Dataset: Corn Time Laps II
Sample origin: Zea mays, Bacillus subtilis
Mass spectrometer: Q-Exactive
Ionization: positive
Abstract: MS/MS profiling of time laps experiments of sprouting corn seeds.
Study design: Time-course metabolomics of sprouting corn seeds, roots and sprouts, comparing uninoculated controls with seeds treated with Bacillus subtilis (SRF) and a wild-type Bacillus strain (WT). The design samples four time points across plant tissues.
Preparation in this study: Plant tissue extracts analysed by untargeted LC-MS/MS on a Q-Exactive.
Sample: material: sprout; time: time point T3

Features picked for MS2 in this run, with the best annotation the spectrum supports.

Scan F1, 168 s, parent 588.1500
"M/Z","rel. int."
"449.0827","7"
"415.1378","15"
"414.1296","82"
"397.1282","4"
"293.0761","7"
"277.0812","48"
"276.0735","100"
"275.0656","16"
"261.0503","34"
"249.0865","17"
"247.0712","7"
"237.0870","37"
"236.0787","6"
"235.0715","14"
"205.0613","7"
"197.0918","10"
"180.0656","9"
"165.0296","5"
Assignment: Unknown.

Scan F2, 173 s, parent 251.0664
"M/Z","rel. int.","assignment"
"251.0662","81","precursor"
"219.0410","2",""
"207.0764","10","C10H11N2O3+ (loss of CO2)"
"166.0500","100","C8H8NO3+ (loss of C3H3NO2)"
"138.0549","8","C7H8NO2+ (loss of C4H3NO3)"
"123.0441","2",""
"110.0600","6","C6H8NO+ (loss of C5H3NO4)"
"86.0237","6","C3H4NO2+ (loss of C8H7NO3)"
"76.0397","2",""
Assignment: Level 4: C11H11N2O5+.

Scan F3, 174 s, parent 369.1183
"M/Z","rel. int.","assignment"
"351.1081","18","C17H19O8+ (loss of H2O)"
"207.0654","100","C11H11O4+ (loss of C6H10O5)"
"175.0391","63","C10H7O3+ (loss of C7H14O6)"
"147.0441","14","C9H7O2+"
"119.0493","11","C8H7O+"
"109.0286","4","C6H5O2+"
"91.0544","4","C7H7+"
"85.0285","3",""
"81.0337","11","C5H5O+"
Assignment: Ion formula C17H21O9+; adduct and structure open. Class: Cinnamic acids and derivatives. Confidence 1.00.

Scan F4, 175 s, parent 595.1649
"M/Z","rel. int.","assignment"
"449.1084","20","C21H21O11+ (loss of C6H10O4)"
"431.0982","85","C21H19O10+ (loss of C6H12O5)"
"413.0873","100","C21H17O9+ (loss of C6H14O6)"
"395.0762","84",""
"385.0898","4",""
"369.0635","6",""
"367.0814","44","C20H15O7+"
"353.0655","6","C19H13O7+"
"339.0872","14","C19H15O6+"
"339.0499","7","C18H11O7+"
"329.0662","22","C17H13O7+"
"325.0697","12","C18H13O6+"
"323.0547","13","C18H11O6+"
"313.0711","6","C17H13O6+"
"311.0533","19",""
"299.0547","90","C16H11O6+"
"287.0539","13","C15H11O6+"
"85.0283","24","C4H5O2+"
Assignment: Ion formula C27H31O15+; adduct and structure open. Confidence 1.00.

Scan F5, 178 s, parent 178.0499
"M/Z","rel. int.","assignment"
"178.0498","47","precursor"
"150.0550","100","C8H8NO2+ (loss of CO)"
"141.0548","3",""
"135.0315","9",""
"122.0600","11","C7H8NO+ (loss of C2O2)"
"119.0493","6","C8H7O+ (loss of CHNO2)"
"95.0492","8","C6H7O+ (loss of C3HNO2)"
"91.0543","2",""
Assignment: Ion formula C9H8NO3+; adduct and structure open. Confidence 1.00.

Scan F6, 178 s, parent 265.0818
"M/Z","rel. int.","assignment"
"265.0816","99","precursor"
"233.1637","3",""
"221.0920","10","C11H13N2O3+ (loss of CO2)"
"166.0499","100","C8H8NO3+ (loss of C4H5NO2)"
"138.0552","8","C7H8NO2+ (loss of C5H5NO3)"
"110.0601","4",""
"100.0389","9","C4H6NO2+ (loss of C8H7NO3)"
Assignment: Best ion formula, uncertain: C12H13N2O5+. Confidence 0.84.

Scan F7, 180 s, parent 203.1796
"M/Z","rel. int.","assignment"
"203.1796","90","precursor"
"175.1481","4",""
"161.1326","20","C12H17+ (loss of C3H6)"
"147.1169","80","C11H15+ (loss of C4H8)"
"135.1167","3",""
"133.1012","30","C10H13+ (loss of C5H10)"
"129.1386","8",""
"123.1167","28","C9H15+ (loss of C6H8)"
"121.1012","17","C9H13+ (loss of C6H10)"
"119.0856","100","C9H11+ (loss of C6H12)"
"112.1121","7",""
"109.1012","40","C8H13+ (loss of C7H10)"
"107.0855","14","C8H11+ (loss of C7H12)"
"105.0699","35","C8H9+ (loss of C7H14)"
"95.0855","35","C7H11+ (loss of C8H12)"
"93.0699","12","C7H9+ (loss of C8H14)"
"91.0542","4",""
"81.0701","21","C6H9+ (loss of C9H14)"
Assignment: Ion formula C15H23+; adduct and structure open. Confidence 1.00.

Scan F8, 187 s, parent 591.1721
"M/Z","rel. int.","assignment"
"445.1132","50","C22H21O10+ (loss of C6H10O4)"
"427.1021","98","C22H19O9+ (loss of C6H12O5)"
"409.0916","77","C22H17O8+ (loss of C6H14O6)"
"383.0766","16","C20H15O8+"
"381.0970","39","C21H17O7+"
"367.0817","13","C20H15O7+"
"353.1028","20","C20H17O6+"
"343.0810","29","C18H15O7+"
"341.0651","9","C18H13O7+"
"339.0857","24","C19H15O6+"
"337.0703","10","C19H13O6+"
"327.0866","13","C18H15O6+"
"325.0696","10","C18H13O6+"
"313.0703","100","C17H13O6+"
"301.0689","17",""
"140.0681","10",""
"129.0547","8","C6H9O3+"
"85.0284","32","C4H5O2+"
Assignment: Likely formula C28H30O14 ([M+H]+, ion C28H31O14+). Confidence 0.92.
Ranked candidates for C28H30O14 [M+H]+: COc1cc(-c2cc(=O)c3c(O)c(C4OC(C)C(O)C(=O)C4OC4OC(C)C(O)C(O)C4O)c(O)cc3o2)ccc1O (in silico) (0.12); none of these (0.88)

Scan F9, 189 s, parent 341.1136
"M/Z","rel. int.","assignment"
"341.1135","100","precursor"
"313.1176","12","C17H17N2O4+ (loss of CO)"
"297.1226","4","C17H17N2O3+ (loss of CO2)"
"296.0915","6","C17H14NO4+ (loss of CH3NO)"
"295.1072","20","C17H15N2O3+ (loss of CH2O2)"
"269.1281","9","C16H17N2O2+ (loss of C2O3)"
"193.0608","16","C9H9N2O3+ (loss of C9H8O2)"
"176.0705","8","C10H10NO2+ (loss of C8H7NO3)"
"166.0500","74","C8H8NO3+ (loss of C10H9NO2)"
"149.0596","4","C9H9O2+ (loss of C9H8N2O3)"
"138.0547","8","C7H8NO2+"
"131.0492","43","C9H7O+"
"130.0652","59","C9H8N+"
"120.0808","10","C8H10N+"
"110.0599","5","C6H8NO+"
"107.0490","21","C7H7O+"
"103.0542","45","C8H7+"
"79.0545","6","C6H7+"
Assignment: Best ion formula, uncertain: C18H17N2O5+. Confidence 0.66.

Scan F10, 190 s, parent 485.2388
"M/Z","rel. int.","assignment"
"237.1853","16","C15H25O2+"
"219.1746","100","C15H23O+"
"201.1633","5","C15H21+"
"177.1637","2",""
"163.1116","3",""
"161.1325","10","C12H17+"
"149.1327","3",""
"149.0965","5","C10H13O+"
"135.1168","9","C10H15+"
"135.0806","4",""
"127.0387","4","C6H7O3+"
"123.1170","6","C9H15+"
"121.1011","4",""
"111.0804","13","C7H11O+"
"109.1011","3",""
"105.0182","5","C3H5O4+"
"95.0854","3",""
"85.0285","4",""
Assignment: Ion formula C24H37O10+; adduct and structure open. Class: Prenol lipids. Confidence 0.95.

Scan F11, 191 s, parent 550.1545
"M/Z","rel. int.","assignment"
"369.1171","2",""
"351.1077","7","C17H19O8+ (loss of C8H9NO5)"
"207.0653","100","C11H11O4+"
"177.0548","3",""
"175.0389","47","C10H7O3+"
"164.0341","3",""
"147.0439","14","C9H7O2+"
"119.0491","10","C8H7O+"
Assignment: Ion formula C25H28NO13+; adduct and structure open. Confidence 0.96.

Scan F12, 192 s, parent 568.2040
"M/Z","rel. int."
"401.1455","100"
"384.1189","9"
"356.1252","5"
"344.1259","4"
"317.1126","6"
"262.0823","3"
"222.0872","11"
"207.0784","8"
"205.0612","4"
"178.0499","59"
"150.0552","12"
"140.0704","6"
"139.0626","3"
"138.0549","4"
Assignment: Unknown.

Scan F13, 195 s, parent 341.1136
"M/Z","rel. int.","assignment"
"341.1136","100","precursor"
"313.1179","10","C17H17N2O4+ (loss of CO)"
"297.1236","4","C17H17N2O3+ (loss of CO2)"
"296.0903","6",""
"295.1069","20","C17H15N2O3+ (loss of CH2O2)"
"269.1298","6","C16H17N2O2+ (loss of C2O3)"
"193.0608","15","C9H9N2O3+ (loss of C9H8O2)"
"176.0710","6","C10H10NO2+ (loss of C8H7NO3)"
"166.0500","67","C8H8NO3+ (loss of C10H9NO2)"
"149.0596","5","C9H9O2+ (loss of C9H8N2O3)"
"138.0551","8","C7H8NO2+"
"131.0491","37","C9H7O+"
"130.0652","49","C9H8N+"
"120.0808","7","C8H10N+"
"110.0596","4","C6H8NO+"
"107.0491","17","C7H7O+"
"103.0542","39","C8H7+"
"79.0543","4","C6H7+"
Assignment: Best ion formula, uncertain: C18H17N2O5+. Confidence 0.66.

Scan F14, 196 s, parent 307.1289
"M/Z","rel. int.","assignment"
"307.1282","100","precursor"
"193.0609","8","C9H9N2O3+ (loss of C6H10O2)"
"166.0499","76","C8H8NO3+ (loss of C7H11NO2)"
"138.0549","10","C7H8NO2+ (loss of C8H11NO3)"
"127.0392","6","C6H7O3+ (loss of C9H12N2O2)"
"115.0754","14","C6H11O2+ (loss of C9H8N2O3)"
"110.0602","4","C6H8NO+ (loss of C9H11NO4)"
"103.0389","3",""
"97.0649","4","C6H9O+"
"85.0284","3",""
Assignment: Best ion formula, uncertain: C15H19N2O5+. Another ion of the same compound would help confirm this. Confidence 0.71.

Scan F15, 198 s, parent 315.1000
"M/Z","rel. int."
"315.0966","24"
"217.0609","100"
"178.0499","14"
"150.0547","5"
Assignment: Unknown.

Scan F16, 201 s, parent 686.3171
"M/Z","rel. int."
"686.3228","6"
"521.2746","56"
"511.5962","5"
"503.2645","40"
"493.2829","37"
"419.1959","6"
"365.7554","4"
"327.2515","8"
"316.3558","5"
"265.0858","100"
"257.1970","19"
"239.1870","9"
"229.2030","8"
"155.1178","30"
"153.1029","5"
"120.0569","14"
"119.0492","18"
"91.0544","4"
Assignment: Unassigned.

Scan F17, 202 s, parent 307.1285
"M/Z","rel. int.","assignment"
"307.1281","100","precursor"
"263.1387","4","C14H19N2O3+ (loss of CO2)"
"193.0606","7","C9H9N2O3+ (loss of C6H10O2)"
"166.0499","78","C8H8NO3+ (loss of C7H11NO2)"
"150.0554","4","C8H8NO2+ (loss of C7H11NO3)"
"138.0548","8","C7H8NO2+ (loss of C8H11NO3)"
"115.0754","18","C6H11O2+ (loss of C9H8N2O3)"
"110.0601","3",""
"97.0646","4","C6H9O+"
Assignment: Best ion formula, uncertain: C15H19N2O5+. Another ion of the same compound would help confirm this. Confidence 0.73.

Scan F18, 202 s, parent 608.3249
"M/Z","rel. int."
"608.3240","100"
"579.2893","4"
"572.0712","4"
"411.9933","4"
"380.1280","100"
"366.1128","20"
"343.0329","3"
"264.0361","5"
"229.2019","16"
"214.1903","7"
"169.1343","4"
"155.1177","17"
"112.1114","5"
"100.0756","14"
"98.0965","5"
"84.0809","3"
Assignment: No annotation.

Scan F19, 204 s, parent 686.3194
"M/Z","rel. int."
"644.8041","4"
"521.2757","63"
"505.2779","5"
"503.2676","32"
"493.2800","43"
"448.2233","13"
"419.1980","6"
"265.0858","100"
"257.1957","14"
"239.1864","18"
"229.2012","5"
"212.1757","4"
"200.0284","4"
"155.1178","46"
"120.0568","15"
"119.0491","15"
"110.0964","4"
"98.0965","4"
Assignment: No annotation.

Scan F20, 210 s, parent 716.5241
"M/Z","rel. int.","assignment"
"575.5038","100","C37H67O4+ (loss of C2H8NO4P)"
"402.3879","4",""
"351.0424","4",""
"321.8199","4",""
"272.9209","4",""
"260.9936","4",""
"258.0154","4","C9H9NO6P+"
"148.1304","4",""
"126.9057","4",""
"121.1009","6","C9H13+"
"109.1008","9","C8H13+"
"95.0854","20","C7H11+"
"85.1011","6","C6H13+"
"83.0856","7","C6H11+"
"81.0698","17","C6H9+"
Assignment: PE 34:2, C39H74NO8P, [M+H]+; phosphatidylethanolamine by its class-specific fragments.

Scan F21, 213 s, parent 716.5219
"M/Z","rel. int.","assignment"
"575.5023","100","C37H67O4+ (loss of C2H8NO4P)"
"409.0227","4",""
"177.0542","3",""
"123.1169","6","C9H15+"
"109.1008","6","C8H13+"
"107.0856","4","C8H11+"
"97.1006","4",""
"95.0856","20","C7H11+"
"89.1151","3",""
"81.0701","17","C6H9+"
Assignment: Level 3: PE 34:2 | C39H74NO8P | [M+H]+. Sum composition; the individual chains are not resolved.

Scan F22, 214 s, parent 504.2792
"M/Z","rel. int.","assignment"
"249.0609","9","C9H13O8+"
"231.0495","12","C9H11O7+"
"203.1794","100","C15H23+"
"161.1321","5","C12H17+"
"147.1171","18","C11H15+"
"145.0496","4",""
"133.1010","13","C10H13+"
"127.0386","14","C6H7O3+"
"123.1168","11","C9H15+"
"121.1012","5","C9H13+"
"119.0856","24","C9H11+"
"109.1011","19","C8H13+"
"107.0854","9","C8H11+"
"105.0698","5","C8H9+"
"105.0182","24","C3H5O4+"
"95.0857","22","C7H11+"
"87.0077","4",""
"85.0284","12","C4H5O2+"
Assignment: Likely formula C24H38O10 ([M+NH4]+, ion C24H42NO10+). Class: Prenol lipids. Confidence 0.97.

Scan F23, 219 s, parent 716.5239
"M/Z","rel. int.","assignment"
"575.5038","100","C37H67O4+ (loss of C2H8NO4P)"
"521.5598","4",""
"486.5916","4",""
"383.1623","4",""
"253.7754","4",""
"223.1086","4",""
"109.1010","20","C8H13+"
"95.0855","27","C7H11+"
"85.1011","5","C6H13+"
"81.0701","24","C6H9+"
Assignment: Level 3: PE 34:2 | C39H74NO8P | [M+H]+.

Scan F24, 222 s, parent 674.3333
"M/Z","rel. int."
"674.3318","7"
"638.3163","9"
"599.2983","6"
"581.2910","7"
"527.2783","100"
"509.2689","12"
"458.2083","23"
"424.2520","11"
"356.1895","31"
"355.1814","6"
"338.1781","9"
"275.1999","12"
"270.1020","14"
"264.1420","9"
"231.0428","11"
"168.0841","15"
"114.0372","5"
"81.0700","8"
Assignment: No confident match or formula.

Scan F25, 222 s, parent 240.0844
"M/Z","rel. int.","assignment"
"240.0846","21","precursor"
"180.0623","4","C7H11NNaO3+ (loss of C2H4O2)"
"172.0969","100","C8H14NO3+ (loss of CHNaO2)"
"158.0814","32","C7H12NO3+ (loss of C2H3NaO2)"
"152.0315","2",""
"100.1120","2",""
"87.0442","70","C4H7O2+ (loss of C5H8NNaO3)"
"86.0602","7","C4H8NO+ (loss of C5H7NaO4)"
Assignment: Likely formula C9H15NO5 ([M+Na]+, ion C9H15NNaO5+). Class: Carboxylic acids and derivatives. Another ion of the same compound would help confirm this. Confidence 0.92.

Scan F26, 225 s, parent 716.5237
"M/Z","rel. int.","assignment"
"706.6755","2",""
"575.5035","100","C37H67O4+ (loss of C2H8NO4P)"
"521.3834","2",""
"427.6968","2",""
"367.6863","2",""
"349.9575","2",""
"306.2795","4",""
"263.2351","3",""
"192.2114","3",""
"123.1168","4","C9H15+"
"120.0809","4",""
"109.1012","10","C8H13+"
"103.9093","2",""
"95.0854","18","C7H11+"
"93.0699","2",""
"85.1013","3",""
"83.0857","4",""
"81.0701","17","C6H9+"
Assignment: phosphatidylethanolamine; PE 34:2; C39H74NO8P; [M+H]+. Only the total of carbons and double bonds is known.

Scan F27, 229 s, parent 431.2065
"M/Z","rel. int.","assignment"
"166.1686","4",""
"135.0804","36","C9H11O+"
"119.0856","100","C9H11+"
"107.0856","18","C8H11+"
"81.9203","3",""
Assignment: Ion formula C24H31O7+; adduct and structure open. Confidence 0.98.

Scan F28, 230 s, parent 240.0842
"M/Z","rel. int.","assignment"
"240.0842","16","precursor"
"180.0634","2",""
"172.0968","100","C8H14NO3+ (loss of CHNaO2)"
"158.0810","37","C7H12NO3+ (loss of C2H3NaO2)"
"87.0441","70","C4H7O2+ (loss of C5H8NNaO3)"
"86.0599","3",""
Assignment: Likely formula C9H15NO5 ([M+Na]+, ion C9H15NNaO5+). Class: Carboxylic acids and derivatives. Another ion of the same compound would help confirm this. Confidence 0.92.

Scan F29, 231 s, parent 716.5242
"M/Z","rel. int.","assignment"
"575.5045","100","C37H67O4+ (loss of C2H8NO4P)"
"306.2780","5","C20H36NO+"
"239.2377","3",""
"230.8951","2",""
"123.1171","9","C9H15+"
"109.1012","14","C8H13+"
"97.1013","4",""
"95.0857","21","C7H11+"
"93.0700","3",""
"85.1014","9","C6H13+"
"83.0858","4",""
"81.0700","23","C6H9+"
"79.0543","2",""
Assignment: Fragments are those of a phosphatidylethanolamine. Mass fits PE 34:2, C39H74NO8P, as [M+H]+.
